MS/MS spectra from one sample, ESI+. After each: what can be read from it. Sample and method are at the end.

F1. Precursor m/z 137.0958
55.9348 16
67.0545 38 C5H7+ loss of C4H6O
81.0701 29 C6H9+ loss of C3H4O
91.0543 17 C7H7+ loss of C2H6O
93.0698 11 C7H9+ loss of C2H4O
95.0491 10 C6H7O+ loss of C3H6
95.0855 97 C7H11+ loss of C2H2O
96.0887 5
109.0646 15 C7H9O+ loss of C2H4
109.1011 48 C8H13+ loss of CO
111.0553 5
114.9709 10
128.9508 27
137.0960 100 C9H13O+ precursor
Annotation: Ion formula C9H13O+; adduct and structure open. Observed at 2.8 min.

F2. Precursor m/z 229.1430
95.0491 5 C6H7O+ loss of C6H14O3
95.0854 4 C7H11+ loss of C5H10O4
109.1011 100 C8H13+ loss of C4H8O4
110.1045 3
119.0855 5 C9H11+ loss of C3H10O4
123.1167 16 C9H15+ loss of C3H6O4
127.1117 57 C8H15O+ loss of C4H6O3
133.1011 5 C10H13+ loss of C2H8O4
137.0960 12 C9H13O+ loss of C3H8O3
155.1065 6 C9H15O2+ loss of C3H6O2
161.0961 9 C11H13O+ loss of CH8O3
173.1172 9 C9H17O3+ loss of C3H4O
179.1065 19 C11H15O2+ loss of CH6O2
197.1171 13 C11H17O3+ loss of CH4O
Annotation: Ion C12H21O4+, likely [M+H]+ of C12H20O4; structure open. Observed at 2.8 min.

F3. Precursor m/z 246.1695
95.0490 5 C6H7O+ loss of C6H17NO3
109.1011 100 C8H13+ loss of C4H11NO4
119.0855 7 C9H11+ loss of C3H13NO4
123.1167 28 C9H15+ loss of C3H9NO4
127.1117 86 C8H15O+ loss of C4H9NO3
133.1012 5 C10H13+ loss of C2H11NO4
137.0960 16 C9H13O+ loss of C3H11NO3
151.1116 5 C10H15O+ loss of C2H9NO3
155.1066 15 C9H15O2+ loss of C3H9NO2
161.0960 12 C11H13O+ loss of CH11NO3
173.1172 24 C9H17O3+ loss of C3H7NO
179.1065 46 C11H15O2+ loss of CH9NO2
197.1171 87 C11H17O3+ loss of CH7NO
211.1327 29 C12H19O3+ loss of H2O + NH3
Annotation: Ion formula C12H24NO4+; adduct and structure open. Observed at 2.8 min.

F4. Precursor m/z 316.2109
56.0499 4
70.0655 1
86.0600 11 C4H8NO+
86.0964 1
88.0757 15 C4H10NO+
88.1120 8 C5H14N+
95.0855 1
105.0700 3
109.1012 1
116.0706 100 C5H10NO2+
133.1009 1
159.0798 1
183.1010 1
316.2112 66 C16H30NO5+ precursor
Annotation: Tentative composition C16H30NO5+. Observed at 2.8 min.

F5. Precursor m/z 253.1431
87.0441 100 C4H7O2+ loss of C10H14O2
95.0855 15 C7H11+ loss of C7H10O4
107.0860 19 C8H11+ loss of C6H10O4
109.1015 16 C8H13+ loss of C6H8O4
119.0855 17 C9H11+ loss of C5H10O4
123.0439 88 C7H7O2+ loss of C7H14O2
133.1012 16 C10H13+ loss of C4H8O4
159.1167 15 C12H15+ loss of C2H6O4
161.1327 32 C12H17+ loss of C2H4O4
189.1273 31 C13H17O+ loss of CH2O2 + H2O
197.0952 68
217.1588 20
235.1326 22 C14H19O3+ loss of H2O
253.1422 51 C14H21O4+ precursor
Annotation: Ion C14H21O4+, likely [M+H]+ of C14H20O4; structure open. Observed at 2.9 min.

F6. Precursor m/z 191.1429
59.0495 23 C3H7O+ loss of C10H12
95.0491 9 C6H7O+ loss of C7H12
95.0855 7 C7H11+ loss of C6H8O
97.0649 6 C6H9O+ loss of C7H10
105.0698 7 C8H9+ loss of C5H10O
107.0856 15 C8H11+ loss of C5H8O
121.1014 10 C9H13+ loss of C4H6O
131.0856 10 C10H11+ loss of C3H8O
133.1012 10 C10H13+ loss of C3H6O
135.0803 100 C9H11O+ loss of C4H8
139.9821 7
167.9767 10
173.1325 22 C13H17+ loss of H2O
191.1429 44 C13H19O+ precursor
Annotation: Ion formula C13H19O+; adduct and structure open. Observed at 2.9 min.

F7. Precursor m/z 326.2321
73.0287 11 C3H5O2+
87.0441 18 C4H7O2+
89.0597 59
93.0697 6 C7H9+
105.0697 11 C8H9+
107.0853 8 C8H11+
121.1013 13 C9H13+
133.0859 26
148.1118 16 C10H14N+ loss of C8H18O4
149.1322 7 C11H17+ loss of C7H15NO4
172.0968 16 C8H14NO3+ loss of C10H18O
228.1596 6 C12H22NO3+ loss of C6H10O
308.2213 100 C18H30NO3+ loss of H2O
309.2238 10
Annotation: Ion formula C18H32NO4+; adduct and structure open. Observed at 2.9 min.

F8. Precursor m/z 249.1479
67.0546 7 C5H7+ loss of C10H14O3
79.0543 9 C6H7+ loss of C9H14O3
81.0701 15 C6H9+ loss of C9H12O3
95.0490 8 C6H7O+ loss of C9H14O2
95.0854 8 C7H11+ loss of C8H10O3
107.0854 17 C8H11+ loss of C7H10O3
111.0442 12 C6H7O2+ loss of C9H14O
119.0856 8 C9H11+ loss of C6H10O3
137.0597 100 C8H9O2+ loss of C7H12O
185.1330 9 C14H17+ loss of CH2O2 + H2O
203.1425 8 C14H19O+ loss of CH2O2
229.2297 13
231.1381 9 C15H19O2+ loss of H2O
249.1474 17 C15H21O3+ precursor
Annotation: Ion C15H21O3+, likely [M+H]+ of C15H20O3; structure open. Observed at 3.0 min.

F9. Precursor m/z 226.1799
81.0700 34 C6H9+ loss of C7H15NO2
83.0856 34 C6H11+ loss of C7H13NO2
84.9596 20
95.0855 23 C7H11+ loss of C6H13NO2
97.1011 18 C7H13+ loss of C6H11NO2
107.0855 30 C8H11+ loss of C5H13NO2
109.1012 21 C8H13+ loss of C5H11NO2
121.1008 25 C9H13+ loss of C4H11NO2
149.1320 20 C11H17+ loss of C2H7NO2
162.0076 25
163.1478 46 C12H19+ loss of CH5NO2
171.0805 52
180.1745 74 C12H22N+ loss of CH2O2
226.1803 100 C13H24NO2+ precursor
Annotation: Ion formula C13H24NO2+; adduct and structure open. Observed at 3.0 min.

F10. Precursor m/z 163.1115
79.0543 14 C6H7+ loss of C5H8O
81.0699 20 C6H9+ loss of C5H6O
91.0543 14 C7H7+ loss of C4H8O
93.0699 21 C7H9+ loss of C4H6O
105.0335 69 C7H5O+ loss of C4H10
105.0699 31 C8H9+ loss of C3H6O
107.0854 17 C8H11+ loss of C3H4O
116.9661 22
117.0698 19 C9H9+ loss of C2H6O
119.0857 19 C9H11+ loss of C2H4O
121.1012 24 C9H13+ loss of C2H2O
139.9820 52
145.1010 84 C11H13+ loss of H2O
163.1115 100 C11H15O+ precursor
Annotation: Ion formula C11H15O+; adduct and structure open. Observed at 3.1 min.

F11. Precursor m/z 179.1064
59.0496 5 C3H7O+ loss of C8H8O
73.0286 20 C3H5O2+ loss of C8H10
91.0542 7 C7H7+ loss of C4H8O2
93.0698 29 C7H9+ loss of C4H6O2
105.0698 14 C8H9+ loss of C3H6O2
107.0855 51 C8H11+ loss of C3H4O2
119.0855 6 C9H11+ loss of C2H4O2
121.0647 34 C8H9O+ loss of C3H6O
133.1011 95 C10H13+ loss of CH2O2
134.1045 5
137.0597 5 C8H9O2+ loss of C3H6
161.0961 88 C11H13O+ loss of H2O
162.0996 6
179.1066 100 C11H15O2+ precursor
Annotation: Ion formula C11H15O2+; adduct and structure open. Observed at 3.1 min.

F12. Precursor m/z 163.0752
79.0544 3 C6H7+ loss of C4H4O2
91.0542 4 C7H7+ loss of C3H4O2
105.0334 14 C7H5O+ loss of C3H6O
105.0698 3 C8H9+ loss of C2H2O2
107.0490 22 C7H7O+ loss of C3H4O
107.0854 7 C8H11+ loss of C2O2
116.9662 3
134.0808 2
135.0803 39 C9H11O+ loss of CO
139.9820 7
145.0644 2 C10H9O+ loss of H2O
145.1012 2
153.0911 3
163.0753 100 C10H11O2+ precursor
Annotation: Ion formula C10H11O2+; adduct and structure open. Observed at 3.1 min.

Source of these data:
Source given for the study: environmental samples
Mass spectrometer: Q Exactive
Preparation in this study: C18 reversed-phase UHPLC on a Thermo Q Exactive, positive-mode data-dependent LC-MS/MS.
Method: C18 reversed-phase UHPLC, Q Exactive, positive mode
Dataset: EMP 500 Metabolomics
Keywords: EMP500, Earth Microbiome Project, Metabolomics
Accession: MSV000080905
